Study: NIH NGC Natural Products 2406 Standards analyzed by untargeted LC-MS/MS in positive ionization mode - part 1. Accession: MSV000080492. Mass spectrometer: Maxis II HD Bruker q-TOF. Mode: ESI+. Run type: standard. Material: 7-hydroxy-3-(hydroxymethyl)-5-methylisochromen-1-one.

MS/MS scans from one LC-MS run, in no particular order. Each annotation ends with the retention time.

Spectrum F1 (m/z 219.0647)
91.054(14) C7H7+
103.055(8) C8H7+
115.053(15) C9H7+
119.049(6) C8H7O+
120.057(5)
131.048(48) C9H7O+ (C3H4O3 lost)
135.079(4) C9H11O+ (C3O3 lost)
147.044(31) C9H7O2+ (C3H4O2 lost)
148.051(16)
159.042(5) C10H7O2+ (C2H4O2 lost)
161.057(6)
163.073(8)
175.038(5) C10H7O3+ (C2H4O lost)
176.047(21)
187.039(72) C11H7O3+ (CH4O lost)
188.044(7)
191.072(11) C11H11O3+ (CO lost)
219.065(100) C12H11O4+ precursor
Identity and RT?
Likely formula C12H10O4 ([M+H]+, ion C12H11O4+). Observed at 2.83 min.
Possible structures for C12H10O4 [M+H]+ (probability): 9-methoxy-4,9-dihydrofuro[3,2-g]chromen-7-one, COC1c2occc2Cc2ccc(=O)oc21: 0.07 | 4-methoxy-9,9a-dihydrofuro[3,2-g]chromen-7-one, COC1=C2C=COC2Cc2oc(=O)ccc21: 0.04 | something else: 0.89

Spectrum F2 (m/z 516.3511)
87.043(18) C4H7O2+
103.040(100) C4H7O3+
121.064(39) C8H9O+
131.070(45) C6H11O3+
133.092(29)
135.078(22)
147.066(19) C6H11O4+
149.096(16) C10H13O+
165.091(41) C10H13O2+
175.099(20)
179.107(18) C11H15O2+
191.085(15) C15H11+
241.144(63) C13H21O4+
247.208(38) C17H27O+
291.243(22)
309.166(16)
373.185(47) C18H29O8+
499.330(19) C27H47O8+ (NH3 lost)
What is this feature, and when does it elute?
Composition C27H50NO8+; not identified further. Observed at 4.13 min.

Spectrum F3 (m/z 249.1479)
81.069(6) C6H9+
95.049(3)
95.086(5) C7H11+
105.043(14)
107.051(7) C7H7O+
108.058(8)
109.065(24) C7H9O+
115.060(3)
121.065(15) C8H9O+
123.042(6)
123.080(4) C8H11O+
135.080(12) C9H11O+
138.067(9)
151.076(44) C9H11O2+ (C6H10O lost)
152.078(8)
153.089(24) C9H13O2+ (C6H8O lost)
161.066(5)
181.086(100) C10H13O3+ (C5H8 lost)
Identity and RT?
Composition C15H21O3+; not identified further. Observed at 3.09 min.
Possible structures for C15H22O4 [M+H-H2O]+ (probability): Zinniol, COc1c(C)c(OCC=C(C)C)cc(CO)c1CO: 0.42 | COc1cc(CO)c(CO)c(OCC=C(C)C)c1C: 0.09 | something else: 0.49

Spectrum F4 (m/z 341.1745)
91.054(69) C7H7+
92.059(13)
131.046(7)
141.071(7) C11H9+
148.030(9)
159.041(8)
189.066(13)
194.031(8)
207.083(9) C15H11O+
237.090(17) C16H13O2+
238.098(11)
239.109(6) C16H15O2+
247.030(6)
266.978(11)
267.100(100) C17H15O3+ (C4H10O lost)
268.104(11)
323.171(17)
324.122(8)
Identity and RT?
Composition C21H25O4+; not identified further. Observed at 3.78 min.
Possible structures for C21H24O4 [M+H]+ (probability): COc1cc(CCc2ccccc2)c(C(=O)O)c(O)c1CC=C(C)C: 0.31 | something else: 0.69

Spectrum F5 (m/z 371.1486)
137.024(3)
141.019(2)
151.076(2)
165.018(100) C8H5O4+
166.022(6)
183.029(17) C8H7O5+
191.037(3)
315.085(24) C17H15O6+ (C4H8 lost)
316.086(3)
Identity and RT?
Likely formula C21H22O6 ([M+H]+, ion C21H23O6+). Likely class: Flavonoids. Observed at 3.59 min.
Possible structures for C21H22O6 [M+H]+ (probability): 5,7,3'-Trihydroxy-4'-methoxy-8-prenylflavanone, COc1ccc(C2CC(=O)c3c(O)cc(O)c(CC=C(C)C)c3O2)cc1O: 0.11 | something else: 0.89
